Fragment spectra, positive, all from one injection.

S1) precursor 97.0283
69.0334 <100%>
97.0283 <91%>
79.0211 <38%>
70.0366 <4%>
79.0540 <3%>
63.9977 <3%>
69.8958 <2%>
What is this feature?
Ion C5H5O2+, likely [M+H]+ of C5H4O2; structure open. Estimated probability 0.92. RT = 1.6 min.
Structure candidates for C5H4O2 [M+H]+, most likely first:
- Furfural, O=Cc1ccco1 0.13
- other 0.87
Peak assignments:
- m/z 69.0334 C4H5O+ (loss of CO)
- m/z 97.0283 precursor

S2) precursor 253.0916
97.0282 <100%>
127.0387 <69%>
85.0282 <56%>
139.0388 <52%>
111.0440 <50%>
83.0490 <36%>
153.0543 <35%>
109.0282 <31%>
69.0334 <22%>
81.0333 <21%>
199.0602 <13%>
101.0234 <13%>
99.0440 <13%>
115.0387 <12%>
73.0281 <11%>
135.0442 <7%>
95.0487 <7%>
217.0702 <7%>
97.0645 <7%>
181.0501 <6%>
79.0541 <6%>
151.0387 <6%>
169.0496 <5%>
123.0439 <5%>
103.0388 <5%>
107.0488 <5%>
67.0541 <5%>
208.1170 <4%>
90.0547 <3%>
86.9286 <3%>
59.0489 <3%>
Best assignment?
Ion C9H17O8+, likely [M+H]+ of C9H16O8; structure open. Estimated probability 0.94. RT = 1.3 min.
Peak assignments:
- m/z 67.0541 C5H7+
- m/z 69.0334 C4H5O+
- m/z 73.0281 C3H5O2+
- m/z 79.0541 C6H7+
- m/z 81.0333 C5H5O+
- m/z 83.0490 C5H7O+
- m/z 85.0282 C4H5O2+
- m/z 95.0487 C6H7O+
- m/z 97.0282 C5H5O2+
- m/z 97.0645 C6H9O+
- m/z 99.0440 C5H7O2+
- m/z 101.0234 C4H5O3+
- m/z 103.0388 C4H7O3+
- m/z 107.0488 C7H7O+
- m/z 109.0282 C6H5O2+
- m/z 111.0440 C6H7O2+
- m/z 115.0387 C5H7O3+
- m/z 123.0439 C7H7O2+
- m/z 127.0387 C6H7O3+
- m/z 135.0442 C8H7O2+
- m/z 139.0388 C7H7O3+
- m/z 151.0387 C8H7O3+
- m/z 153.0543 C8H9O3+
- m/z 169.0496 C8H9O4+ (loss of CH8O4)
- m/z 181.0501 C9H9O4+ (loss of H8O4)
- m/z 199.0602 C9H11O5+ (loss of 3 H2O)
- m/z 217.0702 C9H13O6+ (loss of 2 H2O)

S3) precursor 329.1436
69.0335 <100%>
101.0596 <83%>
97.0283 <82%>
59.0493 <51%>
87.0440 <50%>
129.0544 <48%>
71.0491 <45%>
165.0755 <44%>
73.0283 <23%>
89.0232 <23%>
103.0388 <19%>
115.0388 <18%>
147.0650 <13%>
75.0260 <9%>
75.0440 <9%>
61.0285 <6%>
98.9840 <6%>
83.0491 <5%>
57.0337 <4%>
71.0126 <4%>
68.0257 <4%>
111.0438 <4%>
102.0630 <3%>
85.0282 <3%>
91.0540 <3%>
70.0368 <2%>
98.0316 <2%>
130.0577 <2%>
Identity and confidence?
Composition C12H25O10+; not identified further. Estimated probability 1.00. RT = 1.5 min.
Peak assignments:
- m/z 57.0337 C3H5O+
- m/z 59.0493 C3H7O+
- m/z 61.0285 C2H5O2+
- m/z 69.0335 C4H5O+
- m/z 71.0126 C3H3O2+
- m/z 71.0491 C4H7O+
- m/z 73.0283 C3H5O2+
- m/z 75.0440 C3H7O2+
- m/z 83.0491 C5H7O+
- m/z 87.0440 C4H7O2+
- m/z 89.0232 C3H5O3+
- m/z 97.0283 C5H5O2+
- m/z 101.0596 C5H9O2+
- m/z 103.0388 C4H7O3+
- m/z 115.0388 C5H7O3+
- m/z 129.0544 C6H9O3+
- m/z 147.0650 C6H11O4+
- m/z 165.0755 C6H13O5+

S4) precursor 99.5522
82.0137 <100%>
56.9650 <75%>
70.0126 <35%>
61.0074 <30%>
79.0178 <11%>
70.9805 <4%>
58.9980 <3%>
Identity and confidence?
No confident match or formula. RT = 1.0 min

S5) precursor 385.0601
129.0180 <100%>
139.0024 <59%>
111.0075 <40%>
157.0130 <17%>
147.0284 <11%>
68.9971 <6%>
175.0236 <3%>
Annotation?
Composition C12H17O14+; not identified further. Estimated probability 1.00. RT = 1.8 min.
Structure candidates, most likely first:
- Citric acid, O=C(O)CC(O)(CC(=O)O)C(=O)O as [2M+H]+ 0.30
- O=C(O)CC(O)(CC(=O)OC(C(=O)O)C(O)C(O)C(O)C(=O)O)C(=O)O as [M+H]+ 0.15
- 2-[(3R)-3,5,5-trihydroxy-2-oxooxolan-3-yl]acetic acid, O=C(O)CC1(O)CC(O)(O)OC1=O as [2M+H]+ 0.04
- other 0.51
Peak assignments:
- m/z 68.9971 C3HO2+
- m/z 111.0075 C5H3O3+
- m/z 129.0180 C5H5O4+
- m/z 147.0284 C5H7O5+
- m/z 157.0130 C6H5O5+

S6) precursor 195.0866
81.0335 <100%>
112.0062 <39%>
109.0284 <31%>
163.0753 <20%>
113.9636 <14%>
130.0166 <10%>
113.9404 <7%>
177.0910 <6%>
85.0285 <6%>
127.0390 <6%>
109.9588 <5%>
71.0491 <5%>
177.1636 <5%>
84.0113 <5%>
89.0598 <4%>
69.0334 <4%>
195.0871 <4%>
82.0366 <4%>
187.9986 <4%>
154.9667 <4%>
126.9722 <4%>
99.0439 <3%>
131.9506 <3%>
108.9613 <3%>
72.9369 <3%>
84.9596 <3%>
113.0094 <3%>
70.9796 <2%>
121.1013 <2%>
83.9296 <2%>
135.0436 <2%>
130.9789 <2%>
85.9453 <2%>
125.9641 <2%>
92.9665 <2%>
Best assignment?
Ion C7H15O6+, likely [M+H]+ of C7H14O6; structure open. Estimated probability 0.97. RT = 1.2 min.
Structure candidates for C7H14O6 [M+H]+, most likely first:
- Quebrachitol, COC1C(O)C(O)C(O)C(O)C1O 0.20
- other 0.80
Peak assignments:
- m/z 69.0334 C4H5O+
- m/z 71.0491 C4H7O+
- m/z 81.0335 C5H5O+
- m/z 85.0285 C4H5O2+
- m/z 89.0598 C4H9O2+
- m/z 109.0284 C6H5O2+ (loss of CH10O4)
- m/z 127.0390 C6H7O3+ (loss of CH8O3)
- m/z 195.0871 precursor

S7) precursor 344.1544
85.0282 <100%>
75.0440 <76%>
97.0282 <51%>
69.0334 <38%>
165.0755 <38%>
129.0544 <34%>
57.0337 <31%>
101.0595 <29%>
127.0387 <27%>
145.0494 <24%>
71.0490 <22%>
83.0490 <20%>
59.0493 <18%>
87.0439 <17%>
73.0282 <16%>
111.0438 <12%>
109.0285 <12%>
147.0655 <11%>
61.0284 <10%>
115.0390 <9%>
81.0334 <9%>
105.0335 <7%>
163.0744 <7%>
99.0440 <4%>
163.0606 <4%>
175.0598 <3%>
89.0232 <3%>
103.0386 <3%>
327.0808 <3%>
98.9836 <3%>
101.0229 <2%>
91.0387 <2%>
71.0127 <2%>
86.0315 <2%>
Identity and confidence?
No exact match. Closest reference: Melibiose, OCC1OC(OCC2OC(O)C(O)C(O)C2O)C(O)C(O)C1O ([M+NH4]+ 360.1500), shifted by -15.9949 (-O). That gives C12H22O10 ([M+NH4]+). Treat the relationship as a lead only. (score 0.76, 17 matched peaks). RT = 1.3 min.
Peak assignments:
- m/z 57.0337 C3H5O+
- m/z 61.0284 C2H5O2+
- m/z 69.0334 C4H5O+
- m/z 71.0490 C4H7O+
- m/z 73.0282 C3H5O2+
- m/z 75.0440 C3H7O2+
- m/z 81.0334 C5H5O+
- m/z 83.0490 C5H7O+
- m/z 85.0282 C4H5O2+
- m/z 87.0439 C4H7O2+
- m/z 91.0387 C3H7O3+
- m/z 97.0282 C5H5O2+
- m/z 99.0440 C5H7O2+
- m/z 101.0595 C5H9O2+
- m/z 103.0386 C4H7O3+
- m/z 109.0285 C6H5O2+
- m/z 111.0438 C6H7O2+
- m/z 115.0390 C5H7O3+
- m/z 127.0387 C6H7O3+
- m/z 129.0544 C6H9O3+
- m/z 145.0494 C6H9O4+
- m/z 147.0655 C6H11O4+
- m/z 163.0606 C6H11O5+

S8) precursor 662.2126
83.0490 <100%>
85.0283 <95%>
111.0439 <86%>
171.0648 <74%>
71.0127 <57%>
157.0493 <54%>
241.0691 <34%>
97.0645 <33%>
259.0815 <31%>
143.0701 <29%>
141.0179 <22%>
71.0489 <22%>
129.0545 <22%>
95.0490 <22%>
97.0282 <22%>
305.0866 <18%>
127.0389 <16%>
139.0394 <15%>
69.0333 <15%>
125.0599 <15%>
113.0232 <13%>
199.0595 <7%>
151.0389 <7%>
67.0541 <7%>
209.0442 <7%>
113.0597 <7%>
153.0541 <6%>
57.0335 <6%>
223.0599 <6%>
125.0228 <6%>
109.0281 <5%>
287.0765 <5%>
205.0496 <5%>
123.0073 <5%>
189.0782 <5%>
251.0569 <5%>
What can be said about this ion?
Ion C24H40NO20+, likely [M+NH4]+ of C24H36O20; structure open. Likely class: Organooxygen compounds. Estimated probability 0.92. RT = 1.8 min.
Peak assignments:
- m/z 57.0335 C3H5O+
- m/z 67.0541 C5H7+
- m/z 69.0333 C4H5O+
- m/z 71.0127 C3H3O2+
- m/z 71.0489 C4H7O+
- m/z 83.0490 C5H7O+
- m/z 85.0283 C4H5O2+
- m/z 95.0490 C6H7O+
- m/z 97.0282 C5H5O2+
- m/z 97.0645 C6H9O+
- m/z 109.0281 C6H5O2+
- m/z 111.0439 C6H7O2+
- m/z 113.0232 C5H5O3+
- m/z 113.0597 C6H9O2+
- m/z 125.0228 C6H5O3+
- m/z 125.0599 C7H9O2+
- m/z 127.0389 C6H7O3+
- m/z 129.0545 C6H9O3+
- m/z 139.0394 C7H7O3+
- m/z 141.0179 C6H5O4+
- m/z 143.0701 C7H11O3+
- m/z 151.0389 C8H7O3+
- m/z 153.0541 C8H9O3+
- m/z 157.0493 C7H9O4+
- m/z 171.0648 C8H11O4+
- m/z 199.0595 C9H11O5+
- m/z 205.0496 C11H9O4+
- m/z 209.0442 C10H9O5+
- m/z 223.0599 C11H11O5+
- m/z 241.0691 C11H13O6+
- m/z 259.0815 C11H15O7+
- m/z 287.0765 C12H15O8+
- m/z 305.0866 C12H17O9+

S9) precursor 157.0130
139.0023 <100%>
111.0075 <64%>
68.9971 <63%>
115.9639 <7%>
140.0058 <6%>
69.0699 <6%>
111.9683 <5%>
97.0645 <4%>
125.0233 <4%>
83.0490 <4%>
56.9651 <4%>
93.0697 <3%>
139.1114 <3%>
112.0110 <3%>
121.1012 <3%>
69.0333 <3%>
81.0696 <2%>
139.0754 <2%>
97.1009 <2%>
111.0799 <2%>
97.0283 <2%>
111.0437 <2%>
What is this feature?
Composition C6H5O5+; not identified further. May be an in-source fragment. Estimated probability 1.00. RT = 1.8 min.
Peak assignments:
- m/z 68.9971 C3HO2+ (loss of C3H4O3)
- m/z 111.0075 C5H3O3+ (loss of CH2O2)

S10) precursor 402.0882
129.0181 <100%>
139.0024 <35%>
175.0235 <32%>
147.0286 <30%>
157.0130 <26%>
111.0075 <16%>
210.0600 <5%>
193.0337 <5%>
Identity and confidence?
Ion C12H20NO14+, likely [M+NH4]+ of C12H16O14; structure open. Estimated probability 0.97. RT = 1.8 min.
Peak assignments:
- m/z 111.0075 C5H3O3+
- m/z 129.0181 C5H5O4+
- m/z 147.0286 C5H7O5+
- m/z 157.0130 C6H5O5+
- m/z 175.0235 C6H7O6+
- m/z 193.0337 C6H9O7+
- m/z 210.0600 C6H12NO7+

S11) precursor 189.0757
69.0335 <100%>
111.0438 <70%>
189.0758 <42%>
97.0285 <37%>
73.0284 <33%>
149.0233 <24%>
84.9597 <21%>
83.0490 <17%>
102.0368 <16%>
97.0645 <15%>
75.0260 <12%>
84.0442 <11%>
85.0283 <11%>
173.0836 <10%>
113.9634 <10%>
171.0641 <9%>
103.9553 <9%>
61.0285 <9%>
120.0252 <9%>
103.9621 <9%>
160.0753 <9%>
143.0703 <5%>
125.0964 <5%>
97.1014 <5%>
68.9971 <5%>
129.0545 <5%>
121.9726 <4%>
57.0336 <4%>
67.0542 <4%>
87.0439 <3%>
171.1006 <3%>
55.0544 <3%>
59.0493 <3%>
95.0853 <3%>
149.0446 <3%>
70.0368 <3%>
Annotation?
Composition C8H13O5+; not identified further. Estimated probability 0.97. RT = 1.7 min.
Structure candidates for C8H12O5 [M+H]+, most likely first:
- COC1OC(CO)C2CC(=O)OC12 0.10
- methyl 2-[(2S,4S)-4-hydroxy-6-oxooxan-2-yl]acetate, COC(=O)CC1CC(O)CC(=O)O1 0.06
- other 0.84
Peak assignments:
- m/z 61.0285 C2H5O2+
- m/z 68.9971 C3HO2+
- m/z 69.0335 C4H5O+
- m/z 73.0284 C3H5O2+
- m/z 83.0490 C5H7O+
- m/z 85.0283 C4H5O2+
- m/z 97.0285 C5H5O2+ (loss of C3H8O3)
- m/z 97.0645 C6H9O+ (loss of C2H4O4)
- m/z 111.0438 C6H7O2+ (loss of C2H6O3)
- m/z 129.0545 C6H9O3+ (loss of C2H4O2)
- m/z 143.0703 C7H11O3+ (loss of CH2O2)
- m/z 171.0641 C8H11O4+ (loss of H2O)
- m/z 189.0758 precursor

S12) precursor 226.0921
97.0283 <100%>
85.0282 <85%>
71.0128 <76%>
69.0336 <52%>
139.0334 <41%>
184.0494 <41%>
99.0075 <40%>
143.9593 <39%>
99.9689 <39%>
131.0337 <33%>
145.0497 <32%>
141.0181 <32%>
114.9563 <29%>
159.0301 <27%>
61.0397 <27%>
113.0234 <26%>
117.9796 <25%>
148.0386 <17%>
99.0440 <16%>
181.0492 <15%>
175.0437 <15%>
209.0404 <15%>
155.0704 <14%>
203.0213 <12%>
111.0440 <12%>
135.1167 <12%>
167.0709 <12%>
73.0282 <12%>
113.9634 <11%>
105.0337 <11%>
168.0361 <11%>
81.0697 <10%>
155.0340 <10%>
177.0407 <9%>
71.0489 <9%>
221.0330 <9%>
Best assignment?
Ion C7H16NO7+, likely [M+NH4]+ of C7H12O7; structure open. Estimated probability 0.94. RT = 1.6 min.
Peak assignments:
- m/z 69.0336 C4H5O+
- m/z 71.0128 C3H3O2+
- m/z 71.0489 C4H7O+
- m/z 73.0282 C3H5O2+
- m/z 81.0697 C6H9+
- m/z 85.0282 C4H5O2+
- m/z 97.0283 C5H5O2+
- m/z 99.0075 C4H3O3+
- m/z 99.0440 C5H7O2+
- m/z 111.0440 C6H7O2+
- m/z 113.0234 C5H5O3+
- m/z 131.0337 C5H7O4+ (loss of C2H9NO3)
- m/z 141.0181 C6H5O4+ (loss of CH11NO3)
- m/z 145.0497 C6H9O4+ (loss of CH7NO3)
- m/z 155.0340 C7H7O4+ (loss of H9NO3)

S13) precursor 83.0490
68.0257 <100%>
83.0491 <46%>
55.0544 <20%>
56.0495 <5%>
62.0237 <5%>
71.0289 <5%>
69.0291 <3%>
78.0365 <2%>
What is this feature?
Composition C5H7O+; not identified further. Estimated probability 0.95. RT = 1.4 min.
Structure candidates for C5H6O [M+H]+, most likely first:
- 1-methylcycloprop-2-ene-1-carbaldehyde, CC1(C=O)C=C1 0.08
- 2-ethylcycloprop-2-en-1-one, CCc1cc1=O 0.07
- 1-ethenyl-2-oxabicyclo[1.1.0]butane, C=CC12CC1O2 0.04
- 1-ethynoxyprop-1-ene, C#COC=CC 0.04
- 2,3-dimethylcycloprop-2-en-1-one, Cc1c(C)c1=O 0.03
- other 0.74
Peak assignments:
- m/z 55.0544 C4H7+ (loss of CO)
- m/z 83.0491 precursor

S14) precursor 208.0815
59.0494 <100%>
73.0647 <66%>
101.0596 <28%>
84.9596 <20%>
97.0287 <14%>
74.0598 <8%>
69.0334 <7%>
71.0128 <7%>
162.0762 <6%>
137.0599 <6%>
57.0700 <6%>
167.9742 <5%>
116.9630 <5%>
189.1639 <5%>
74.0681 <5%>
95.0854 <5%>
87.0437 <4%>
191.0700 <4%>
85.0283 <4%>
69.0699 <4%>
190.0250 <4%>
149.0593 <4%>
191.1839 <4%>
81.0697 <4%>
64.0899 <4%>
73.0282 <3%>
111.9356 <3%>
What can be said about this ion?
Composition C7H14NO6+; not identified further. Estimated probability 0.95. RT = 1.6 min.
Peak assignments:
- m/z 57.0700 C4H9+
- m/z 59.0494 C3H7O+
- m/z 69.0334 C4H5O+
- m/z 71.0128 C3H3O2+
- m/z 73.0647 C4H9O+
- m/z 74.0598 C3H8NO+
- m/z 87.0437 C4H7O2+
- m/z 97.0287 C5H5O2+
- m/z 101.0596 C5H9O2+
- m/z 162.0762 C6H12NO4+ (loss of CH2O2)

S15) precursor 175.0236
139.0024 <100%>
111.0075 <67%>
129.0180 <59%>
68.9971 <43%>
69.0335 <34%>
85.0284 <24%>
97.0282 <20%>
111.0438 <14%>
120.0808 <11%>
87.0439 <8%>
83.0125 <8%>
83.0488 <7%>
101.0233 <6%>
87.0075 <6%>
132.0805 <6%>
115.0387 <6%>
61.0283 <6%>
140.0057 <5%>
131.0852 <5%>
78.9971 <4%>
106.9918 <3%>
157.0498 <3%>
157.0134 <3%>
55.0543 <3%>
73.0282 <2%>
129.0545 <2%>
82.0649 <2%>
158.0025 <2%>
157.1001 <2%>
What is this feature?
Formula only (level 4): ion C6H7O6+; adduct uncertain. RT = 1.7 min.
Peak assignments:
- m/z 61.0283 C2H5O2+
- m/z 68.9971 C3HO2+
- m/z 69.0335 C4H5O+
- m/z 83.0125 C4H3O2+ (loss of C2H4O4)
- m/z 85.0284 C4H5O2+ (loss of C2H2O4)
- m/z 87.0075 C3H3O3+ (loss of C3H4O3)
- m/z 87.0439 C4H7O2+ (loss of C2O4)
- m/z 97.0282 C5H5O2+ (loss of CH2O4)
- m/z 101.0233 C4H5O3+ (loss of C2H2O3)
- m/z 111.0075 C5H3O3+ (loss of CH2O2 + H2O)
- m/z 129.0180 C5H5O4+ (loss of CH2O2)

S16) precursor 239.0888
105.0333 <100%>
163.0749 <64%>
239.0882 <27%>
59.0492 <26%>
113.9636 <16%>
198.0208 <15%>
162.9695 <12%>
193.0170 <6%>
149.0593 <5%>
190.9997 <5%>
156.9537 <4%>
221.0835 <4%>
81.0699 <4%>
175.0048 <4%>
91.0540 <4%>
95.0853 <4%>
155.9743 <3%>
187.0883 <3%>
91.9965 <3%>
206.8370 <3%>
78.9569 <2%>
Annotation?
Composition C10H16NaO5+; not identified further. Another ion of the same compound would help confirm this. Estimated probability 0.97. RT = 0.7 min.
Peak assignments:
- m/z 59.0492 C3H7O+
- m/z 105.0333 C7H5O+
- m/z 149.0593 C9H9O2+ (loss of CH7NaO3)
- m/z 163.0749 C10H11O2+ (loss of H5NaO3)
- m/z 239.0882 precursor

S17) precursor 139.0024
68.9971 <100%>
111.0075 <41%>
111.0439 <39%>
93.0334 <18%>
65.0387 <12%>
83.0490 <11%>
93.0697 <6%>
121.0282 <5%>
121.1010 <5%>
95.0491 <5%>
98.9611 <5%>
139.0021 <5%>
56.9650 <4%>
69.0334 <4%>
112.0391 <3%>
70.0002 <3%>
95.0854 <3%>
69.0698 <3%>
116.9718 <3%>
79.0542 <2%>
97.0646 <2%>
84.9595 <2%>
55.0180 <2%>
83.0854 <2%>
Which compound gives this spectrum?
Composition C6H3O4+; not identified further. May be an in-source fragment. Estimated probability 0.93. RT = 1.9 min.
Peak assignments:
- m/z 68.9971 C3HO2+ (loss of C3H2O2)
- m/z 111.0075 C5H3O3+ (loss of CO)
- m/z 139.0021 precursor

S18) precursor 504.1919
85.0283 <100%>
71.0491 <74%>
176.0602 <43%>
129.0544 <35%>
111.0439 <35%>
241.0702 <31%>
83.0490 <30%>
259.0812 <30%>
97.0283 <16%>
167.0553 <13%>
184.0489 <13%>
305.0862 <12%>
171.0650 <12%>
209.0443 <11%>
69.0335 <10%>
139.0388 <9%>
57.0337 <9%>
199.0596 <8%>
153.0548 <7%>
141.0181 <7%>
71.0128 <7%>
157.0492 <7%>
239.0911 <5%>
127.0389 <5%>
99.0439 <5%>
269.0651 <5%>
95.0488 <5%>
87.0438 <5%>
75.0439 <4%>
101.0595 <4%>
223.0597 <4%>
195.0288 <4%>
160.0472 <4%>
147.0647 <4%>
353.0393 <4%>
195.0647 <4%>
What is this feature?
Ion C18H34NO15+, likely [M+NH4]+ of C18H30O15; structure open. Likely class: Organooxygen compounds. Estimated probability 0.97. RT = 1.5 min.
Peak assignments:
- m/z 57.0337 C3H5O+
- m/z 69.0335 C4H5O+
- m/z 71.0128 C3H3O2+
- m/z 71.0491 C4H7O+
- m/z 75.0439 C3H7O2+
- m/z 83.0490 C5H7O+
- m/z 85.0283 C4H5O2+
- m/z 87.0438 C4H7O2+
- m/z 95.0488 C6H7O+
- m/z 97.0283 C5H5O2+
- m/z 99.0439 C5H7O2+
- m/z 101.0595 C5H9O2+
- m/z 111.0439 C6H7O2+
- m/z 127.0389 C6H7O3+
- m/z 129.0544 C6H9O3+
- m/z 139.0388 C7H7O3+
- m/z 141.0181 C6H5O4+
- m/z 153.0548 C8H9O3+
- m/z 157.0492 C7H9O4+
- m/z 167.0553 C5H11O6+
- m/z 171.0650 C8H11O4+
- m/z 195.0288 C9H7O5+
- m/z 199.0596 C9H11O5+
- m/z 209.0443 C10H9O5+
- m/z 223.0597 C11H11O5+
- m/z 239.0911 C12H15O5+
- m/z 241.0702 C11H13O6+
- m/z 259.0812 C11H15O7+
- m/z 269.0651 C12H13O7+

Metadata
Organisms in the study include: Aspergillaceae sp., Meruliaceae sp.
Mass spectrometer: Q Exactive Plus
Preparation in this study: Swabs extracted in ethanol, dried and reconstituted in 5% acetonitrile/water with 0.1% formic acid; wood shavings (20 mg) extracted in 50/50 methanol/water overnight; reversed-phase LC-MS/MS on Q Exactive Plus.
Sample: material: unwetted wood shavings; extract: 50/50 methanol/water
Title: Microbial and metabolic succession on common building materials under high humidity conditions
Keywords: metabolomics, built environment, wood
